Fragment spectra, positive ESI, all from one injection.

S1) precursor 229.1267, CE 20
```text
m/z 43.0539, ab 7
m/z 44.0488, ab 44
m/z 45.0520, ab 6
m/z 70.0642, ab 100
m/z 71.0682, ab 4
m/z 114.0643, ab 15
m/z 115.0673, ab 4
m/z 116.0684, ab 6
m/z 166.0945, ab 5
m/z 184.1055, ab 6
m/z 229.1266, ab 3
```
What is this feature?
Main product ions: 114.0643 C4H8N3O+, 70.0642 C4H8N+, 44.0488 C2H6N+, 43.0539 C3H7+. C9H17N4O3+; most likely C9H16N4O3 as [M+H]+. No structure assigned. Likely class: Carboxylic acids and derivatives. Estimated probability 0.99. It comes off at 1.3 min.
Chance of each structure for C9H16N4O3 [M+H]+: CC1NC(=NCCCC(N)C(=O)O)N=C1O, p=23% | CN1CC(=O)NC1=NCCCC(N)C(=O)O (in silico), p=5% | CC1N=C(NC(CCCN)C(=O)O)NC1=O, p=4% | other, p=68%

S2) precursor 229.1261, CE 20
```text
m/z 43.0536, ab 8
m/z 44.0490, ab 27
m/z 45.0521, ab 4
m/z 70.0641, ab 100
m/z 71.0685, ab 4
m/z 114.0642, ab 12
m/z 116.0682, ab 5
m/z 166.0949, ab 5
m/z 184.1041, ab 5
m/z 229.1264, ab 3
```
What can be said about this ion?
Fragment formulas: 114.0642 C4H8N3O+, 70.0641 C4H8N+, 44.0490 C2H6N+, 43.0536 C3H7+. C9H17N4O3+; most likely C9H16N4O3 as [M+H]+. No structure assigned. Likely class: Carboxylic acids and derivatives. Estimated probability 0.99. It comes off at 1.3 min.
Chance of each structure for C9H16N4O3 [M+H]+: CC1NC(=NCCCC(N)C(=O)O)N=C1O, p=23% | CN1CC(=O)NC1=NCCCC(N)C(=O)O (in silico), p=5% | CC1N=C(NC(CCCN)C(=O)O)NC1=O, p=4% | other, p=68%

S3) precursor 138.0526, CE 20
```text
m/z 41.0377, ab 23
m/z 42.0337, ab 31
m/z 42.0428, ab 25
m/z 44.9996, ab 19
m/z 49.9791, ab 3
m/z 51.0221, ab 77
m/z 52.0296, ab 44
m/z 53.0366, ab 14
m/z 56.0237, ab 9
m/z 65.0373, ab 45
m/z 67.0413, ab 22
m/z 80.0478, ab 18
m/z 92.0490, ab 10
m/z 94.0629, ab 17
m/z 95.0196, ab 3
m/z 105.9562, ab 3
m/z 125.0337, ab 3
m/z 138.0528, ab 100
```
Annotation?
Fragments: 65.0373 C5H5+, 51.0221 C4H3+. Composition C7H8NO2+; not identified further. Estimated probability 1.00. It comes off at 1.3 min.
Chance of each structure: Trigonelline, C[n+]1cccc(C(=O)[O-])c1 as [M]+, p=20% | Homarine, C[n+]1ccccc1C(=O)[O-] as [M+H]+, p=4% | other, p=76%

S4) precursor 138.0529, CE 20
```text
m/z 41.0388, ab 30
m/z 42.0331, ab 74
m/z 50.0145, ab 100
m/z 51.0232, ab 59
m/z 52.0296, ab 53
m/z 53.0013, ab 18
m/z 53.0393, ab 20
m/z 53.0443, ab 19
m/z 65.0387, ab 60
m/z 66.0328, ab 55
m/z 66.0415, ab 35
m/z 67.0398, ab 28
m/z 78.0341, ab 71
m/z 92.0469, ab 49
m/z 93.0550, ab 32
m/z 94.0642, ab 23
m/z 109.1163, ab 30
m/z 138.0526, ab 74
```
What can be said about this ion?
Peaks explained: 78.0341 C5H4N+, 42.0331 C2H4N+. Composition C7H8NO2+; not identified further. Likely class: Pyridines and derivatives. Estimated probability 1.00. It comes off at 1.3 min.

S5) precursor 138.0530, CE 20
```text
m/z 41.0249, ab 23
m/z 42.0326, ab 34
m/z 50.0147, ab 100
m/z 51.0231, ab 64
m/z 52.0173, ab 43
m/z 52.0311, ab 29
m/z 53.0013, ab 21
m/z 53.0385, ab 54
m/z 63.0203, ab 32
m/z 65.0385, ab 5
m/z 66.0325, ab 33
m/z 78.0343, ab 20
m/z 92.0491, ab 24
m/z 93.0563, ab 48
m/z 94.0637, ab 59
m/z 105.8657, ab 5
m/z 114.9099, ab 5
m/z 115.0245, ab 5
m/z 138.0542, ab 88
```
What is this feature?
Main product ions: 94.0637 C6H8N+, 53.0385 C4H5+, 52.0173 C3H2N+, 51.0231 C4H3+. Composition C7H8NO2+; not identified further. Likely class: Pyridines and derivatives. Estimated probability 1.00. It comes off at 1.3 min.

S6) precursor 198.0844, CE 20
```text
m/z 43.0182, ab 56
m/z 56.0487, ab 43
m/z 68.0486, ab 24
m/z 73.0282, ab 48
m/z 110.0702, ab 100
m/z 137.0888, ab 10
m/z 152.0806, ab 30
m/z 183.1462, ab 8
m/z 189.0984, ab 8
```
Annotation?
Fragments: 152.0806 C7H10N3O+, 110.0702 C5H8N3+, 73.0282 C3H5O2+, 68.0486 C4H6N+, 56.0487 C3H6N+, 43.0182 C2H3O+. C8H11N3O3, seen as [M+H]+; assigned to N-Acetylhistidine, CC(=O)NC(Cc1cnc[nH]1)C(=O)O. Likely class: Carboxylic acids and derivatives. Estimated probability 0.97. It comes off at 1.4 min.
Chance of each structure for C8H11N3O3 [M+H]+: N-Acetylhistidine, CC(=O)NC(Cc1cnc[nH]1)C(=O)O, p=97% | other, p=3%

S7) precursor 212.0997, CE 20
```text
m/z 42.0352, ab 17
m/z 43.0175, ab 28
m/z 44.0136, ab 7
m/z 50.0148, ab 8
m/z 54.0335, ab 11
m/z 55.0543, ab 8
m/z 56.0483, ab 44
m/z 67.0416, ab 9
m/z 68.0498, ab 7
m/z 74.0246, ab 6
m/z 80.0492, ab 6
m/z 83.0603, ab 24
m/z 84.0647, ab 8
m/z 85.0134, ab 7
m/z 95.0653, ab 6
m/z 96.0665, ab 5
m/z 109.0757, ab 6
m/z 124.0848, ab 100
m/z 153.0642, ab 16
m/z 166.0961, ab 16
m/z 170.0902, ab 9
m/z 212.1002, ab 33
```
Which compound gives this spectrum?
Composition C9H14N3O3+; not identified further. Likely class: Carboxylic acids and derivatives. Estimated probability 1.00. It comes off at 1.4 min.

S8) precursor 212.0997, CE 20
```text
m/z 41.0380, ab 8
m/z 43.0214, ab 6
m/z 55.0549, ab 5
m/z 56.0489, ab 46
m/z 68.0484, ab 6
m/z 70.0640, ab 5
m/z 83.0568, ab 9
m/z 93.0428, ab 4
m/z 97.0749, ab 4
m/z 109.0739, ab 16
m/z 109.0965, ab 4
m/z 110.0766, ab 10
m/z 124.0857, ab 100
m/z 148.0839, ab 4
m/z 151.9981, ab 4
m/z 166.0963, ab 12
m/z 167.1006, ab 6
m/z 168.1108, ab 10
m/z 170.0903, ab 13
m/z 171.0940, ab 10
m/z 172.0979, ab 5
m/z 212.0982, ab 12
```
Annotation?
Assigned ions: 124.0857 C6H10N3+, 109.0739 C6H9N2+, 56.0489 C3H6N+. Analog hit: N-Acetylhistidine | CC(=O)NC(Cc1c[nH]cn1)C(=O)O | [M+H]+ | delta +14.0157 | +CH2. Formula C9H13N3O3, [M+H]+. Treat the relationship as a lead only. It comes off at 1.4 min.

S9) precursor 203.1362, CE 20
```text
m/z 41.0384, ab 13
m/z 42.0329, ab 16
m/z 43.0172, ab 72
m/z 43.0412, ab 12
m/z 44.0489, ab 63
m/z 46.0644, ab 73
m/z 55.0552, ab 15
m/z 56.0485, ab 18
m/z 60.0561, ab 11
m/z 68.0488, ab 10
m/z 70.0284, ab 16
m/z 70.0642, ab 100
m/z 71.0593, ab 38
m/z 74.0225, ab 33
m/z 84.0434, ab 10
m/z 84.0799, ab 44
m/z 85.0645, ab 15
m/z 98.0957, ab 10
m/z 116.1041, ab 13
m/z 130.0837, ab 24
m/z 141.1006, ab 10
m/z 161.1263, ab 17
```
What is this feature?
Peaks explained: 70.0642 C4H8N+, 46.0644 C2H8N+, 44.0489 C2H6N+, 43.0172 C2H3O+. C9H19N2O3+; most likely C9H18N2O3 as [M+H]+. No structure assigned. Likely class: Carboxylic acids and derivatives. Estimated probability 0.94. It comes off at 1.4 min.
Chance of each structure for C9H18N2O3 [M+H]+: N2-acetyl,N6-methyllysine, CNCCCCC(NC(C)=O)C(=O)O, p=20% | other, p=80%

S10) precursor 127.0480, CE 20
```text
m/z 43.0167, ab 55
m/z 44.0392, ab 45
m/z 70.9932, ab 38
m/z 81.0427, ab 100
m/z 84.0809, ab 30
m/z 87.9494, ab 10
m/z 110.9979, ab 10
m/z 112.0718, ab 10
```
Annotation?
Composition C5H7N2O2+; not identified further. May be an in-source fragment. Estimated probability 0.97. It comes off at 1.4 min.

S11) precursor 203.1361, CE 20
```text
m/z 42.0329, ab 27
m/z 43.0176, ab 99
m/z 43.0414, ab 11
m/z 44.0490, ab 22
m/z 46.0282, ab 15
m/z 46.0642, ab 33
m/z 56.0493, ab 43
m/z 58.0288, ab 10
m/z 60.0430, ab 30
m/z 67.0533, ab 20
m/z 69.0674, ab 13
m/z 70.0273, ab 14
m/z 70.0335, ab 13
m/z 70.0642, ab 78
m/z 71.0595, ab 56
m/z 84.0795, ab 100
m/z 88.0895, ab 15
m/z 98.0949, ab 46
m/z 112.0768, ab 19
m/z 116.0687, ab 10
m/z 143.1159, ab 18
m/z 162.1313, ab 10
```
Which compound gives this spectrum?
Main product ions: 84.0795 C5H10N+, 71.0595 C3H7N2+, 70.0642 C4H8N+, 43.0176 C2H3O+. C9H19N2O3+; most likely C9H18N2O3 as [M+H]+. No structure assigned. Likely class: Carboxylic acids and derivatives. Estimated probability 0.96. It comes off at 1.4 min.
Chance of each structure for C9H18N2O3 [M+H]+: N2-acetyl,N6-methyllysine, CNCCCCC(NC(C)=O)C(=O)O, p=21% | other, p=79%

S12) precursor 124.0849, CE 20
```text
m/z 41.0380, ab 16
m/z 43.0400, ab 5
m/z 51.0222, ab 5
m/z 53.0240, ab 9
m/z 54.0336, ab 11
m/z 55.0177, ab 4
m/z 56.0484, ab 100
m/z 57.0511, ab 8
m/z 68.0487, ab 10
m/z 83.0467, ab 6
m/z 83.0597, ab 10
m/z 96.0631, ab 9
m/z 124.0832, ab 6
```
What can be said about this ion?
Composition C6H10N3+; not identified further. May be an in-source fragment. Estimated probability 0.91. It comes off at 1.5 min.

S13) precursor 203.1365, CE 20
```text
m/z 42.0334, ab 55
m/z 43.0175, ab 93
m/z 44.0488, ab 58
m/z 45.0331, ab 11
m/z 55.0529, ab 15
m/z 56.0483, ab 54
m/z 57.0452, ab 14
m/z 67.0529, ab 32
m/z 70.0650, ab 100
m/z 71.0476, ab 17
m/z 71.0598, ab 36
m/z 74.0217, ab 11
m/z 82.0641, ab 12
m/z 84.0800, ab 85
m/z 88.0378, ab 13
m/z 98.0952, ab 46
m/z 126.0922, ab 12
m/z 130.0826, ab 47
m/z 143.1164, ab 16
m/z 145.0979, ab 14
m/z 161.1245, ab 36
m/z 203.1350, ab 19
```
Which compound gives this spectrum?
Fragments: 84.0800 C5H10N+, 70.0650 C4H8N+, 56.0483 C3H6N+, 44.0488 C2H6N+, 43.0175 C2H3O+, 42.0334 C2H4N+. C9H19N2O3+; most likely C9H18N2O3 as [M+H]+. No structure assigned. Likely class: Carboxylic acids and derivatives. Estimated probability 0.95. It comes off at 1.5 min.
Chance of each structure for C9H18N2O3 [M+H]+: N2-acetyl,N6-methyllysine, CNCCCCC(NC(C)=O)C(=O)O, p=21% | other, p=79%

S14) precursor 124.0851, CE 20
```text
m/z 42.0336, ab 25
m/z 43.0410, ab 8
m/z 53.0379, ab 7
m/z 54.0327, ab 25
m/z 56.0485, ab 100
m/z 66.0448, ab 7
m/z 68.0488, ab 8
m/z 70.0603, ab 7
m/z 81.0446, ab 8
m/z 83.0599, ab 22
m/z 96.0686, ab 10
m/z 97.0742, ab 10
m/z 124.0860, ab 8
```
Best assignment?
Fragments: 56.0485 C3H6N+, 42.0336 C2H4N+. C6H10N3+; most likely C6H9N3 as [M+H]+. No structure assigned. Estimated probability 0.97. It comes off at 1.5 min.

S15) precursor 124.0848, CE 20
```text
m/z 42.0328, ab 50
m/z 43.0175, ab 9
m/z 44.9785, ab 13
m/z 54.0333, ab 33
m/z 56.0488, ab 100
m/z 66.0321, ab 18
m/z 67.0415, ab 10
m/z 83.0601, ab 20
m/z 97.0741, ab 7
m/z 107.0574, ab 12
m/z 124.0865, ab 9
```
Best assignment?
Fragment formulas: 97.0741 C5H9N2+, 83.0601 C4H7N2+, 66.0321 C4H4N+, 56.0488 C3H6N+, 54.0333 C3H4N+, 42.0328 C2H4N+. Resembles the [M+H]+ spectrum of 2,3,5-Trimethylpyrazine (Cc1cnc(C)c(C)n1, m/z 123.0917); the precursor differs by +N -CH. Formula C6H9N3, [M+H]+. The link is tentative. It comes off at 1.5 min.

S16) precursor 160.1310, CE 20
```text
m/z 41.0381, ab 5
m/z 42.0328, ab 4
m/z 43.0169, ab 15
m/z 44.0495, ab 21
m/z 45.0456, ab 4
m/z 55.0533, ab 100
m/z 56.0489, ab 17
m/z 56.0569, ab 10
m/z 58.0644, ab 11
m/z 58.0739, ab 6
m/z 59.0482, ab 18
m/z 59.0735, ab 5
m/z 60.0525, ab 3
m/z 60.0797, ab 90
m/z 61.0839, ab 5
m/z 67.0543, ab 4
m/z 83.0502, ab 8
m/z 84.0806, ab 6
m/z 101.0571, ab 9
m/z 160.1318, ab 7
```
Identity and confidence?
Fragment formulas: 60.0797 C3H10N+, 59.0482 C3H7O+, 55.0533 C4H7+, 44.0495 C2H6N+. Composition C8H18NO2+; not identified further. Estimated probability 1.00. It comes off at 1.5 min.

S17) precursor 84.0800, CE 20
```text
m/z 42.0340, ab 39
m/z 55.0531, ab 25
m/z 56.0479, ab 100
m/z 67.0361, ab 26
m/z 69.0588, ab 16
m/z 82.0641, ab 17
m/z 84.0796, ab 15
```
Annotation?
Fragment formulas: 56.0479 C3H6N+, 55.0531 C4H7+, 42.0340 C2H4N+. Composition C5H10N+; not identified further. Estimated probability 1.00. It comes off at 1.5 min.

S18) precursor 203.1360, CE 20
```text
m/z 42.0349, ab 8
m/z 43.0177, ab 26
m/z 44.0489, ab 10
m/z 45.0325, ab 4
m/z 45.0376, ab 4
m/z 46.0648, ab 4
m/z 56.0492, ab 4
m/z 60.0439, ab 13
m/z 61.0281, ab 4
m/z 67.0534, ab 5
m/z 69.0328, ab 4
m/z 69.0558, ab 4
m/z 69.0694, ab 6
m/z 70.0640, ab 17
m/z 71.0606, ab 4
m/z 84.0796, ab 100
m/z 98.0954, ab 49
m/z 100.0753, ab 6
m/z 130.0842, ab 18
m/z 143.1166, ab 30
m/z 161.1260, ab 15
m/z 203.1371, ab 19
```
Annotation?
Fragments: 143.1166 C7H15N2O+, 98.0954 C6H12N+, 84.0796 C5H10N+, 43.0177 C2H3O+. C9H19N2O3+; most likely C9H18N2O3 as [M+H]+. No structure assigned. Likely class: Carboxylic acids and derivatives. Estimated probability 0.97. It comes off at 1.5 min.
Chance of each structure for C9H18N2O3 [M+H]+: N2-acetyl,N6-methyllysine, CNCCCCC(NC(C)=O)C(=O)O, p=21% | other, p=79%

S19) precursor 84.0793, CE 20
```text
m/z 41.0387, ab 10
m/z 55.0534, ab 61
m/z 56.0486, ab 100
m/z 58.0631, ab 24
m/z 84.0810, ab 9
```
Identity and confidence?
Assigned ions: 58.0631 C3H8N+, 56.0486 C3H6N+, 55.0534 C4H7+, 41.0387 C3H5+. Composition C5H10N+; not identified further. May be an in-source fragment. Estimated probability 0.92. It comes off at 1.5 min.

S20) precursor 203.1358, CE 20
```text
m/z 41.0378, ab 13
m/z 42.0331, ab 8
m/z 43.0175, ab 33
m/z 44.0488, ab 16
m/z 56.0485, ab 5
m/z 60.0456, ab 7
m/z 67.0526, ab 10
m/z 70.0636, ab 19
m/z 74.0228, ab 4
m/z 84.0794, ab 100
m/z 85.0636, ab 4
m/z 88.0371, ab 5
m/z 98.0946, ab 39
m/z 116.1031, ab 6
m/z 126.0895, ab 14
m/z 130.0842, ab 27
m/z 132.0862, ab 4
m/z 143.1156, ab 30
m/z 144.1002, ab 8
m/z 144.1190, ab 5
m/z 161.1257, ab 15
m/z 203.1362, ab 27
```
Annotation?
Fragments: 143.1156 C7H15N2O+, 130.0842 C6H12NO2+, 98.0946 C6H12N+, 84.0794 C5H10N+, 70.0636 C4H8N+, 43.0175 C2H3O+. C9H19N2O3+; most likely C9H18N2O3 as [M+H]+. No structure assigned. Likely class: Carboxylic acids and derivatives. Estimated probability 0.98. It comes off at 1.5 min.
Chance of each structure for C9H18N2O3 [M+H]+: N2-acetyl,N6-methyllysine, CNCCCCC(NC(C)=O)C(=O)O, p=21% | other, p=79%

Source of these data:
Organism or sample type: Homo sapiens
Acquired on: Bruker TIMS tof MS
This injection: extract: FASP filtrate; material: urine; chromatography: Reversed phase; Bruker Intensity Solo 1.8 C18-2 (2.1 × 100 mm 1.8 μm 90 Å); factor: Metabolite peak Area; sample source: Urine
Study: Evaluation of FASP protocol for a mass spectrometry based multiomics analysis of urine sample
